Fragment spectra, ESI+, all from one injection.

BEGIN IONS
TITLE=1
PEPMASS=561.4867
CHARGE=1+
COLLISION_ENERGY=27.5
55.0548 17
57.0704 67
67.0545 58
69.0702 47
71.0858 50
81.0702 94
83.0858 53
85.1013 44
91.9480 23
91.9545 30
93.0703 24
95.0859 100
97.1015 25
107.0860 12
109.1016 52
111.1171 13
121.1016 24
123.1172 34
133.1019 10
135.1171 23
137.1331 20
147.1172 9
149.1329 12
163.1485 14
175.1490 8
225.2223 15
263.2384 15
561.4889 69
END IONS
Fragments: 95.0859 C7H11+, 81.0702 C6H9+, 67.0545 C5H7+, 57.0704 C4H9+. The ion is C36H65O4+. Elutes at 1234 s.
Ranked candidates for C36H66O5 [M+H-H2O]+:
  4% CCCCCCC(O)CC=CCCCCCCCC(=O)OC(=O)CCCCCCCC=CCC(O)CCCCCC
  4% CCCCCC=CCC(CCCCCCCCC(=O)O)OC(CC=CCCCCC)CCCCCCCCC(=O)O
  4% CCCCCCC(CC=CCCCCCCCC(=O)O)OC(CC=CCCCCCCCC(=O)O)CCCCCC
  3% CCCCCCC(O)CC=CCCCCCCCC(=O)OC(CC=CCCCCCCCC(=O)O)CCCCCC
  85% other

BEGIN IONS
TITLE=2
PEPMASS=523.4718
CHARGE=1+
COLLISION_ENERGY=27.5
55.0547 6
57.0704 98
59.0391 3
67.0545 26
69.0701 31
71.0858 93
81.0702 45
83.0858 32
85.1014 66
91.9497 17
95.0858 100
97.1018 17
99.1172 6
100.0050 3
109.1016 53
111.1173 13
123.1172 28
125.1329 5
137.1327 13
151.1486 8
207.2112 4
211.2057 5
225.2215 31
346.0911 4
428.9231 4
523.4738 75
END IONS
Likely formula C33H64O5 ([M+H-H2O]+, ion C33H63O4+). Likely class: Glycerolipids. Elutes at 1244 s.

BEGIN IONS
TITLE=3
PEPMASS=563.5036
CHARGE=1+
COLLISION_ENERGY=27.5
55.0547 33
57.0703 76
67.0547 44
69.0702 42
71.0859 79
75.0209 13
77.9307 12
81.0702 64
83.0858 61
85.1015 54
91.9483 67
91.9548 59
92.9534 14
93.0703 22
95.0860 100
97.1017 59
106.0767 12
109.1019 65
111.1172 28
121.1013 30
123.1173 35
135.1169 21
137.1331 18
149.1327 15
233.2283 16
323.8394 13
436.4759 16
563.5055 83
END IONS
Fragments: 109.1019 C8H13+, 95.0860 C7H11+, 83.0858 C6H11+, 81.0702 C6H9+, 71.0859 C5H11+, 57.0703 C4H9+. Likely formula C36H68O5 ([M+H-H2O]+, ion C36H67O4+). Likely class: Glycerolipids. Elutes at 1240 s.

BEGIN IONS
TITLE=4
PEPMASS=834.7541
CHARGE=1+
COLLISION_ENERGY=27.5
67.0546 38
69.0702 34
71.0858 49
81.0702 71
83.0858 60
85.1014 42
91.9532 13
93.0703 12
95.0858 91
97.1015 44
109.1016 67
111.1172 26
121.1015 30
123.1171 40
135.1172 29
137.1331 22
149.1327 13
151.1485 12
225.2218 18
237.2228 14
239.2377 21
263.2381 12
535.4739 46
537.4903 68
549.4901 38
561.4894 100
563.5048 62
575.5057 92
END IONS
[M+NH4]+ of TG 49:2, C52H96O6 (rule-based lipid annotation). Sum composition; the individual chains are not resolved. Elutes at 1231 s.

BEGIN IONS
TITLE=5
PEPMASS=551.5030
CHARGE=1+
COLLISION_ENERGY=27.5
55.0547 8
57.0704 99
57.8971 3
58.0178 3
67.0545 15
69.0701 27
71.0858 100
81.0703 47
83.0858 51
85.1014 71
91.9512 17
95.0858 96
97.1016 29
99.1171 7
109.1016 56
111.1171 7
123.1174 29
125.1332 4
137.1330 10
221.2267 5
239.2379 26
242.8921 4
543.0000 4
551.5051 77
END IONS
The ion is C35H67O4+. Likely class: Glycerolipids. Elutes at 1254 s.

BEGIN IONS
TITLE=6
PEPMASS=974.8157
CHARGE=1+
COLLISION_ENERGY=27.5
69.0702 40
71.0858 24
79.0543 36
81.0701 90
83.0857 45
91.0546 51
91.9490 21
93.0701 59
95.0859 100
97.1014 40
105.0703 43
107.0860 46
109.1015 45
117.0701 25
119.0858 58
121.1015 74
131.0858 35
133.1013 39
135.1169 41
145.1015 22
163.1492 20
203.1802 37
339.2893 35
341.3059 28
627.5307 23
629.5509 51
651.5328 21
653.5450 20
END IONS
The ion is C63H108NO6+. Elutes at 1241 s.

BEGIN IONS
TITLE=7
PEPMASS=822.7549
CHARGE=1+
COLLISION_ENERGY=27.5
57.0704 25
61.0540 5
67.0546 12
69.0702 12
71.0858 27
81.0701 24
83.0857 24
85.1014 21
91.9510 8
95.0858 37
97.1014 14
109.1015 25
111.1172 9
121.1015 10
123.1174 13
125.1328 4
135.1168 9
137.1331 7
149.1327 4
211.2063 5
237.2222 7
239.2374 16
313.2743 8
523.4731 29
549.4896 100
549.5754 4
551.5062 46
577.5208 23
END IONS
[M+NH4]+ of TG 48:1, C51H96O6 (rule-based lipid annotation). Elutes at 1252 s.

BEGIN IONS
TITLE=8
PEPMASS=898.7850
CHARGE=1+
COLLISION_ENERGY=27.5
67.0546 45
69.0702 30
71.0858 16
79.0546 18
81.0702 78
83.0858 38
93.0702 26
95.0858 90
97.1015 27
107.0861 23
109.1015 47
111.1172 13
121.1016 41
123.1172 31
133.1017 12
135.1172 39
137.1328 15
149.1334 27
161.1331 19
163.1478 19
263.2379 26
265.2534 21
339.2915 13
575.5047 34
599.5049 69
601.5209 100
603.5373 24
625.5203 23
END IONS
triacylglycerol; TG 54:5; C57H100O6; [M+NH4]+. Elutes at 1231 s.

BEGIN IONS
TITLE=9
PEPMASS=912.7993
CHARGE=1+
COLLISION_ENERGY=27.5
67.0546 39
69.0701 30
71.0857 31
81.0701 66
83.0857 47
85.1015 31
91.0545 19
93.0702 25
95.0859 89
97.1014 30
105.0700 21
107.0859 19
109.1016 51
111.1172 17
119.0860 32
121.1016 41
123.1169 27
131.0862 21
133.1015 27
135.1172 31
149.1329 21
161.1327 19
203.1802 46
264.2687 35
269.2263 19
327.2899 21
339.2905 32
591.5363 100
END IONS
Fragment formulas: 591.5363 C38H71O4+, 95.0859 C7H11+, 81.0701 C6H9+. The ion is C58H106NO6+. Likely class: Glycerolipids. Elutes at 1254 s.

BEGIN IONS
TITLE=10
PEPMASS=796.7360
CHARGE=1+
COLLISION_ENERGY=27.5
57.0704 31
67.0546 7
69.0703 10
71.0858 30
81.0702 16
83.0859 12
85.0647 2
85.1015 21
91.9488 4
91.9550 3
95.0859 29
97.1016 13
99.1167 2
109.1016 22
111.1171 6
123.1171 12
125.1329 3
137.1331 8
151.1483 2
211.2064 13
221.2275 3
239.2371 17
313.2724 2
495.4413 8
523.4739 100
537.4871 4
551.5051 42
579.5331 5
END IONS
Fragments: 551.5051 C35H67O4+, 523.4739 C33H63O4+, 57.0704 C4H9+. Lipid: TG 46:0 (C49H94O6, [M+NH4]+). Elutes at 1244 s.

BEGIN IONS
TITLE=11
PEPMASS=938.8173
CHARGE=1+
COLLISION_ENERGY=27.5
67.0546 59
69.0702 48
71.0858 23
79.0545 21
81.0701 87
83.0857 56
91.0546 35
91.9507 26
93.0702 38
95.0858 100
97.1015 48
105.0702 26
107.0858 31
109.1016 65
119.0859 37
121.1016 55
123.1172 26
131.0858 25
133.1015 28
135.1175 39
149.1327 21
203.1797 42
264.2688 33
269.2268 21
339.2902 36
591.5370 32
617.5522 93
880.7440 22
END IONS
Main product ions: 617.5522 C40H73O4+, 109.1016 C8H13+, 95.0858 C7H11+, 83.0857 C6H11+, 81.0701 C6H9+, 67.0546 C5H7+. The ion is C60H108NO6+. Likely class: Glycerolipids. Elutes at 1252 s.

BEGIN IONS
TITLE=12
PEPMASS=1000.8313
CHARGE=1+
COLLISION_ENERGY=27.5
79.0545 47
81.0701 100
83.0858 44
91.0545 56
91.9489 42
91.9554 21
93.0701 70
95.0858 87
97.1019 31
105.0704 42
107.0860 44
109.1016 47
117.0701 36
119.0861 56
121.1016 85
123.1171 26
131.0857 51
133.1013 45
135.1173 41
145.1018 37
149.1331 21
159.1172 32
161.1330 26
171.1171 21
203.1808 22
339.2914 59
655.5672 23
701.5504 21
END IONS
Fragment formulas: 339.2914 C21H39O3+, 121.1016 C9H13+, 119.0861 C9H11+, 95.0858 C7H11+, 93.0701 C7H9+, 81.0701 C6H9+. Tentative composition C65H110NO6+. Elutes at 1236 s.

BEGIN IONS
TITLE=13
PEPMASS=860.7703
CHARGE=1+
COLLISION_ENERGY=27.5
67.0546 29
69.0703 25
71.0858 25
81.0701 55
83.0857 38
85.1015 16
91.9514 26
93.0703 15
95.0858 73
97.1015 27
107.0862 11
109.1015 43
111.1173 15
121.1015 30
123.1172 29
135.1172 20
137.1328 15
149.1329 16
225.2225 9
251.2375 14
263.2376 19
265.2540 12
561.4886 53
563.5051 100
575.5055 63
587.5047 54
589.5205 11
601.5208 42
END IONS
Fragments: 575.5055 C37H67O4+, 563.5051 C36H67O4+, 95.0858 C7H11+, 81.0701 C6H9+. triacylglycerol; TG 51:3; C54H98O6; [M+NH4]+. Sum composition; the individual chains are not resolved. Elutes at 1234 s.

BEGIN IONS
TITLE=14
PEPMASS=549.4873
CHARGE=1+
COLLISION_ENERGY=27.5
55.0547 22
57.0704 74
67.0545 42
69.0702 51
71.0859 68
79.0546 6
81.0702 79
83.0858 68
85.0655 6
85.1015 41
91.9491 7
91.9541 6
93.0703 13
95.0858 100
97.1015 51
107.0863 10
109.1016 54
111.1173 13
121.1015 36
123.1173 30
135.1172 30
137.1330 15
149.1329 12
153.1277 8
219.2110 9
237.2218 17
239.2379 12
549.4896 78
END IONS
Likely formula C35H66O5 ([M+H-H2O]+, ion C35H65O4+). Likely class: Glycerolipids. Elutes at 1244 s.

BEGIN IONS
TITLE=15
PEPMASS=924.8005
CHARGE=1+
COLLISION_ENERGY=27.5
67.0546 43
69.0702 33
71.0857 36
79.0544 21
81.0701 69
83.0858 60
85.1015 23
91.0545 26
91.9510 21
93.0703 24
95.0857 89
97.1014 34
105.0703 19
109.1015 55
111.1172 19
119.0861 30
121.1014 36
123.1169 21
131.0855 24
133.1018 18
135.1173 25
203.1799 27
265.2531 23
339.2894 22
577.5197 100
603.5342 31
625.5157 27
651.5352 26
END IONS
Level 3: TG 56:6 | C59H102O6 | [M+NH4]+. Sum composition; the individual chains are not resolved. Elutes at 1251 s.

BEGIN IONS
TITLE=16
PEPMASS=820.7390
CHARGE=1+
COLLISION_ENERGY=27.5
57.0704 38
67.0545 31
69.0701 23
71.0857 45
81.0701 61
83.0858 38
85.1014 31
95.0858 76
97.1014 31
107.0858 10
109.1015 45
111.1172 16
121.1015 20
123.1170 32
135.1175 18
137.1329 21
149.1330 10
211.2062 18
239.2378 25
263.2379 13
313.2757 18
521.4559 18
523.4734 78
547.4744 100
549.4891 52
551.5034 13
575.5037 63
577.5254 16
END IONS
triacylglycerol; TG 48:2; C51H94O6; [M+NH4]+. Only the total of carbons and double bonds is known. Elutes at 1228 s.

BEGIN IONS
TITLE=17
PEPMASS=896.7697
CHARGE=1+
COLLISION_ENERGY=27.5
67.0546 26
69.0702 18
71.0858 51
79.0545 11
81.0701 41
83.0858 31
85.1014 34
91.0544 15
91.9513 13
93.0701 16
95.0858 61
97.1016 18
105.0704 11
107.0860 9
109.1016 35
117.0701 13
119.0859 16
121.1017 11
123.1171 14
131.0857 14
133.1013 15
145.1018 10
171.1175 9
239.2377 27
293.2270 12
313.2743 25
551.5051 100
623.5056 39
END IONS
Level 3: TG 54:6 | C57H98O6 | [M+NH4]+. Elutes at 1231 s.

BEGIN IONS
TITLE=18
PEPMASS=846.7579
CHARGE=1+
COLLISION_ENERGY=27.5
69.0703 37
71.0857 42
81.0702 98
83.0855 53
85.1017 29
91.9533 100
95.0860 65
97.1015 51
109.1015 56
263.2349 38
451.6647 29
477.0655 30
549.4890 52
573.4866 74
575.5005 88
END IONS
Assigned ions: 573.4866 C37H65O4+, 109.1015 C8H13+, 95.0860 C7H11+, 81.0702 C6H9+. Level 3: TG 50:3 | C53H96O6 | [M+NH4]+. Elutes at 1255 s.

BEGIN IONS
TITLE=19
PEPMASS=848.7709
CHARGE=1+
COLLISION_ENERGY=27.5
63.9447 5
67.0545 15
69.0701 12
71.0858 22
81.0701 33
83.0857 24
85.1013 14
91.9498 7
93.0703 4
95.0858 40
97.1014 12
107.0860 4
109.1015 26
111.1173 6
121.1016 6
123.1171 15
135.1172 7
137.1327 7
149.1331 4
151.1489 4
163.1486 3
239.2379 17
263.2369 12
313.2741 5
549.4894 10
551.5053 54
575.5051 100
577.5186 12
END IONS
[M+NH4]+ of TG 50:2, C53H98O6 (rule-based lipid annotation). Elutes at 1251 s.

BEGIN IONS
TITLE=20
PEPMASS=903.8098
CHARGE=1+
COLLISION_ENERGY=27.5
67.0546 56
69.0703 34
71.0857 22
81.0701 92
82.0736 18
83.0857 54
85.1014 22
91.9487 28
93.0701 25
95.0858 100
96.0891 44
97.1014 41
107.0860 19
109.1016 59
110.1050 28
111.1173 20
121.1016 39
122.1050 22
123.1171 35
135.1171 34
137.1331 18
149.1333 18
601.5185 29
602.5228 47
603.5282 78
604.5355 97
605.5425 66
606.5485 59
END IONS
The ion is C56H107N2O6+. Another ion of the same compound would help confirm this. Elutes at 1252 s.

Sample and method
Organism: Mus musculus
Mass spectrometer: Thermo Q Exactive Orbitrap
Sample metadata: material: blood plasma; medium: control diet; treatment: vehicle; diet: ctrl; sample source: Plasma; chromatography: Reversed phase; Thermo Acclaim C30 (150 x 2.1mm,3um)
Dataset: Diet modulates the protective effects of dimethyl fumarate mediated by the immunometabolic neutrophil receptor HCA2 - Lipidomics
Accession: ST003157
